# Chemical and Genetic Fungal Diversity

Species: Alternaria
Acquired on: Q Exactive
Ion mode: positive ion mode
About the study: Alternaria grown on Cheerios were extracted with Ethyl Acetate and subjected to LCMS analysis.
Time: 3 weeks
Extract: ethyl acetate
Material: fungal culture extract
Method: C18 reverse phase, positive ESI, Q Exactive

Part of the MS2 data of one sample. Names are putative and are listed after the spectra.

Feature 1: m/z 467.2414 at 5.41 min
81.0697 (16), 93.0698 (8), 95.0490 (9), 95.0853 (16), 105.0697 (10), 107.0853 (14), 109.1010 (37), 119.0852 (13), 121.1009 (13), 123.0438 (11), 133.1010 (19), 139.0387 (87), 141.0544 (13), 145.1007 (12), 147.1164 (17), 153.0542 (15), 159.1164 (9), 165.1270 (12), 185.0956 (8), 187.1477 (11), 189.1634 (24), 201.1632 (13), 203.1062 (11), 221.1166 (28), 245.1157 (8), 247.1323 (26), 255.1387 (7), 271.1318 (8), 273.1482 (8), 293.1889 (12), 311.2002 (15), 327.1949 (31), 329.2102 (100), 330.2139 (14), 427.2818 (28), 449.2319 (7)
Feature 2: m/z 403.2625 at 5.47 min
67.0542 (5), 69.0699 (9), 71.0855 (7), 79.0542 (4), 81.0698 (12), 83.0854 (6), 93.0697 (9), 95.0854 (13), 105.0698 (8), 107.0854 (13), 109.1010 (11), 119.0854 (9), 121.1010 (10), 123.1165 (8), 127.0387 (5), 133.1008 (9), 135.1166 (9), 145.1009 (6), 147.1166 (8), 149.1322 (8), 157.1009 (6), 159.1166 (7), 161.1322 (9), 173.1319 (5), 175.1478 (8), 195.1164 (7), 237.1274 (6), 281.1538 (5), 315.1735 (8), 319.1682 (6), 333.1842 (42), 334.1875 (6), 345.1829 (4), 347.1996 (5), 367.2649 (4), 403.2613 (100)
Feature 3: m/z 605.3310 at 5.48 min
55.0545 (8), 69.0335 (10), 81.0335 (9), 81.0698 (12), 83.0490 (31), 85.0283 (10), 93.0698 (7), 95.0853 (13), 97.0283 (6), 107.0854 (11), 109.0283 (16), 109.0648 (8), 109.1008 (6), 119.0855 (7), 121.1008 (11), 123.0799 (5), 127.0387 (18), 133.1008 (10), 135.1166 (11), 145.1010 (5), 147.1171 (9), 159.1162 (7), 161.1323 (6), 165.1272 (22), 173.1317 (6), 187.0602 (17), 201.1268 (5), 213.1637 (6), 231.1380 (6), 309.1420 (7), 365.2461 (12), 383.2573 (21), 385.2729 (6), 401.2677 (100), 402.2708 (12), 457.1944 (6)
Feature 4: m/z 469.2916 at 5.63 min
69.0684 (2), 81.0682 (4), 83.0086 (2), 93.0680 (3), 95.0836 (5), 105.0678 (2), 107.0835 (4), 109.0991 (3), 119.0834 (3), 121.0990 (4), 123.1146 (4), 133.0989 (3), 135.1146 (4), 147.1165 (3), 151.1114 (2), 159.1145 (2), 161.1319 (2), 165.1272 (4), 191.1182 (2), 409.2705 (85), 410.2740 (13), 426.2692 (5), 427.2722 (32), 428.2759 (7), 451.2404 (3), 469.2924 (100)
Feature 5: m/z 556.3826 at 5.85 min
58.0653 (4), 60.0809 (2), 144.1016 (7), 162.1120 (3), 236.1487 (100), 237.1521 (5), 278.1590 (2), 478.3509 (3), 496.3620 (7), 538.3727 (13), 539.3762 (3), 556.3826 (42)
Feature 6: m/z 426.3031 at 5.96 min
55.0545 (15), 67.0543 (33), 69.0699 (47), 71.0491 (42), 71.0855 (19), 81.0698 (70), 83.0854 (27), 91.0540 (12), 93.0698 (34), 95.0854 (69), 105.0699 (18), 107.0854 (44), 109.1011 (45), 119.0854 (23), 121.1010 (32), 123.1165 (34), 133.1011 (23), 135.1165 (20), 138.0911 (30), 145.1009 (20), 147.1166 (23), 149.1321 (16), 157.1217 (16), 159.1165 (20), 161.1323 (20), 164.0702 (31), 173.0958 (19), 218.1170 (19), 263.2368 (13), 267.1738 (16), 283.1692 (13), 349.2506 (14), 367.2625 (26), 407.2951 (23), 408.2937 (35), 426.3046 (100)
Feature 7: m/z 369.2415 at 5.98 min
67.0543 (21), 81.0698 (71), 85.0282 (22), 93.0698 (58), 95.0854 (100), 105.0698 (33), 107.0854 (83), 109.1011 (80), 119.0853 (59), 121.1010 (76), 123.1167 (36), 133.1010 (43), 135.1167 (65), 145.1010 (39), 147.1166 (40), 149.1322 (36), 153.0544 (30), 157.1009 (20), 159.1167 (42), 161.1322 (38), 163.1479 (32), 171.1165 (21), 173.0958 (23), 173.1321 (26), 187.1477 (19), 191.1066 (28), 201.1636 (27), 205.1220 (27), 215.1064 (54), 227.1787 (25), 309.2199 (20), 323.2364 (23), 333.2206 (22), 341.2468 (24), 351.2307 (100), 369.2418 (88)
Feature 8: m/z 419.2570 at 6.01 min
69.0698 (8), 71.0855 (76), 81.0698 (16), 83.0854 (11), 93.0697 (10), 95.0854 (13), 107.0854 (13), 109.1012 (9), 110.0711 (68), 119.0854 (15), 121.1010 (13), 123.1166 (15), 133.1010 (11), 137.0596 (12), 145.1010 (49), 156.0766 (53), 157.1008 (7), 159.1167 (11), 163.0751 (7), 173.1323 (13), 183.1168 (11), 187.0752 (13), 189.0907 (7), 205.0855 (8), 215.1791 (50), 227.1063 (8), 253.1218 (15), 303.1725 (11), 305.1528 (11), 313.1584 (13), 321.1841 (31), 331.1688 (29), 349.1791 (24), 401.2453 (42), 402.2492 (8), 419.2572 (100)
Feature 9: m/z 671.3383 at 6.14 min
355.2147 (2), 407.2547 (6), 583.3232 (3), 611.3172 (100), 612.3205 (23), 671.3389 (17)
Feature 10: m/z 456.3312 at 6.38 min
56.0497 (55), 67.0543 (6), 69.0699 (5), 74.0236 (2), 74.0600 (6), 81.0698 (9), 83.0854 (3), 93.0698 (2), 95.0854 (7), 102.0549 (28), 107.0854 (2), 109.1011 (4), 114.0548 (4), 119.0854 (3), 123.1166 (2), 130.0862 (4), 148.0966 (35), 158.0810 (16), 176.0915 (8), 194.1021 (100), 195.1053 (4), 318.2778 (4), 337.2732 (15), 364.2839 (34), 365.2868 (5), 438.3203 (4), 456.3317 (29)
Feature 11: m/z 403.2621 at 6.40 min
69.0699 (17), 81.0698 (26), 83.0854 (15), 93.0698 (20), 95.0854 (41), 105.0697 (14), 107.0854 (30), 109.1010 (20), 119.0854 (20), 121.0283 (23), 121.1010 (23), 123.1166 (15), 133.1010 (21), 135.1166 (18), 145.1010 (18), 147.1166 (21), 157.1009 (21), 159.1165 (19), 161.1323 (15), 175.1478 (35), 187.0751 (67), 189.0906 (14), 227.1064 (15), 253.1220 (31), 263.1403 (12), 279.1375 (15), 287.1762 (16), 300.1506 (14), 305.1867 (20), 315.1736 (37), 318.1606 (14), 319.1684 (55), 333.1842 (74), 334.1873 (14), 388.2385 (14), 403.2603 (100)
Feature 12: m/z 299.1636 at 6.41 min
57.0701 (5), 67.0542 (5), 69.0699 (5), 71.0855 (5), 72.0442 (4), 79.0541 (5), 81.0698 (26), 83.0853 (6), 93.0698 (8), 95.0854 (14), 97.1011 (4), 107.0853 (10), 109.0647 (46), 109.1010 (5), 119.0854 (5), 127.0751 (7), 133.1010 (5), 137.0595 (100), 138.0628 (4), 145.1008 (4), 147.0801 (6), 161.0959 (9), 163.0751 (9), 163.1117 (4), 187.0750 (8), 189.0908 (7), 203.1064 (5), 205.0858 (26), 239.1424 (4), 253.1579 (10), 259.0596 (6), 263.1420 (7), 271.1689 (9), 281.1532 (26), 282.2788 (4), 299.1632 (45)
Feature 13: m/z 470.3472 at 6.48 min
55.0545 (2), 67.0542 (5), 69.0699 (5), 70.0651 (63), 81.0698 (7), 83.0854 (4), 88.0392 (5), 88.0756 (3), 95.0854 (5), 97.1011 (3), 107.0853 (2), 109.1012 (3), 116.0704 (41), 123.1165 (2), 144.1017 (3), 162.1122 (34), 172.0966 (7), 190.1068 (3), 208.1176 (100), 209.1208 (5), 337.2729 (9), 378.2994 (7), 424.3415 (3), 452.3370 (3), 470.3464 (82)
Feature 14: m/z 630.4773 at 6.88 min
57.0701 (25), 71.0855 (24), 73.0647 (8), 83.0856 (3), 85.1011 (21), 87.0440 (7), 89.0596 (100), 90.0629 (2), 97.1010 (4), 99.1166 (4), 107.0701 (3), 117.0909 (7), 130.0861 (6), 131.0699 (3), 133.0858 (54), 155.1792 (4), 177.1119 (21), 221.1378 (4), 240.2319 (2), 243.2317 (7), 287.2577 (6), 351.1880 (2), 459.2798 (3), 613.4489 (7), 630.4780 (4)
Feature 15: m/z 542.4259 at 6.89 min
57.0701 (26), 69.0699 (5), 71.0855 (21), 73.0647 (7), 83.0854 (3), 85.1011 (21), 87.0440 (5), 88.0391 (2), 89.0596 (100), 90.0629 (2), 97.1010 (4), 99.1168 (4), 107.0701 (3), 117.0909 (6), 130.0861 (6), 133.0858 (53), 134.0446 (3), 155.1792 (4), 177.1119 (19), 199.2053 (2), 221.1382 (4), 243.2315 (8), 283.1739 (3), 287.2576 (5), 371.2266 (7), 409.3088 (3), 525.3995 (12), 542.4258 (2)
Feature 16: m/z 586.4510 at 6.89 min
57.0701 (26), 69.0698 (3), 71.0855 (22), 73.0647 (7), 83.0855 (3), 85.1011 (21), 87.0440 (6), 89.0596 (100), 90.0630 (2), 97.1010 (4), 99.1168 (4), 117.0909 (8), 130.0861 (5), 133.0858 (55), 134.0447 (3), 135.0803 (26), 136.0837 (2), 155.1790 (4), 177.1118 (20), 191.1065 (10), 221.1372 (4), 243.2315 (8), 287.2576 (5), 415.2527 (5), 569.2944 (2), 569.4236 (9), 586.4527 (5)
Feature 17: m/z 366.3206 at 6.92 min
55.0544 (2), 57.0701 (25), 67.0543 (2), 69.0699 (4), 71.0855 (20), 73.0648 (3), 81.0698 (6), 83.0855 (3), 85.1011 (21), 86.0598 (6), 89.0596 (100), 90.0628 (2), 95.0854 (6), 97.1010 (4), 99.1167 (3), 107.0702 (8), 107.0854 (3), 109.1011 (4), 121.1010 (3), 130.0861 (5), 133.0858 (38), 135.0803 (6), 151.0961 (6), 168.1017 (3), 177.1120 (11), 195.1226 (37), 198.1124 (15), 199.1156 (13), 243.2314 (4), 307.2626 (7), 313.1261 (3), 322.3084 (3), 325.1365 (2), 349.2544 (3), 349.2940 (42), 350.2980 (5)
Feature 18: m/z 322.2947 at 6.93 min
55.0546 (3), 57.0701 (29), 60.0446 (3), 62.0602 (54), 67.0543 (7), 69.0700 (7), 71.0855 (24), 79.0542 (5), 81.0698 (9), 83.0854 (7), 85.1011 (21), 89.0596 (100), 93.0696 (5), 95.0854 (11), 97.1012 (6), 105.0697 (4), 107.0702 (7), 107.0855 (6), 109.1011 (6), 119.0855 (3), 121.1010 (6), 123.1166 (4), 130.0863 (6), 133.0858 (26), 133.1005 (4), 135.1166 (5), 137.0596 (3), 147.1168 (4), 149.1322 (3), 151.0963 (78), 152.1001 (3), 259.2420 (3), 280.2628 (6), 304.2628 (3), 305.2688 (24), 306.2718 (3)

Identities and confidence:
1 (467.2414): Tentative composition C28H35O6+.
2 (403.2625): Tentative composition C28H35O2+. May be an in-source fragment.
3 (605.3310): Ion C33H49O10+, likely [M+H]+ of C33H48O10; structure open.
4 (469.2916): Ion C27H42NaO5+, likely [M+Na]+ of C27H42O5; structure open.
5 (556.3826): Formula only (level 4): C30H53NO8, [M+H]+.
6 (426.3031): Level 4: C24H43NO3S | [M+H]+.
7 (369.2415): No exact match. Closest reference: terpestacin, CC1=CCC2(C)C(=O)C(O)=C(C(C)CO)C2CC=C(C)C(O)CCC(C)=CCC1 ([M+H-H2O]+ 385.2737), shifted by -16.0313 (-CH4). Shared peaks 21, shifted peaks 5. Ion formula C24H33O3+. The scaffold is a hypothesis.
8 (419.2570): Composition C28H35O3+; not identified further.
9 (671.3383): Ion C35H52NaO11+, likely [M+Na]+ of C35H52O11; structure open. Class: Prenol lipids. Confidence 0.96.
10 (456.3312): Peaks explained: 364.2839 C22H38NO3+, 194.1021 C7H16NO5+, 158.0810 C7H12NO3+, 148.0966 C6H14NO3+, 102.0549 C4H8NO2+, 56.0497 C3H6N+. Ion C25H46NO6+, likely [M+H]+ of C25H45NO6; structure open. Confidence 0.95.
11 (403.2621): Composition C28H35O2+; not identified further. This ion alone may not settle the call. Confidence 0.95.
12 (299.1636): Composition C19H23O3+; not identified further.
13 (470.3472): Composition C26H48NO6+; not identified further.
14 (630.4773): Peaks explained: 133.0858 C6H13O3+, 89.0596 C4H9O2+, 71.0855 C5H11+, 57.0701 C4H9+. Composition C31H68NO11+; not identified further. Class: Organooxygen compounds. Confidence 1.00.
15 (542.4259): Composition C27H60NO9+; not identified further. Class: Organooxygen compounds. Confidence 1.00.
16 (586.4510): Fragments: 135.0803 C9H11O+, 133.0858 C6H13O3+, 89.0596 C4H9O2+, 85.1011 C6H13+, 71.0855 C5H11+, 57.0701 C4H9+. Composition C29H64NO10+; not identified further. Class: Organooxygen compounds. Confidence 1.00.
17 (366.3206): Fragments: 349.2940 C19H41O5+, 195.1226 C8H19O5+, 57.0701 C4H9+. Ion C19H44NO5+, likely [M+NH4]+ of C19H40O5; structure open. Class: Organooxygen compounds. Confidence 0.97.
Possible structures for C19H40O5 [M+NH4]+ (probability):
  2-[2-[2-(2-undecoxyethoxy)ethoxy]ethoxy]ethanol, CCCCCCCCCCCOCCOCCOCCOCCO (0.50)
  2-[2-[2-[2-(9-methyldecoxy)ethoxy]ethoxy]ethoxy]ethanol, CC(C)CCCCCCCCOCCOCCOCCOCCO (0.04)
  something else (0.46)
18 (322.2947): Fragment formulas: 305.2688 C17H37O4+, 151.0963 C6H15O4+, 95.0854 C7H11+, 85.1011 C6H13+, 71.0855 C5H11+, 57.0701 C4H9+. Composition C17H40NO4+; not identified further. Class: Organooxygen compounds. Confidence 0.99.
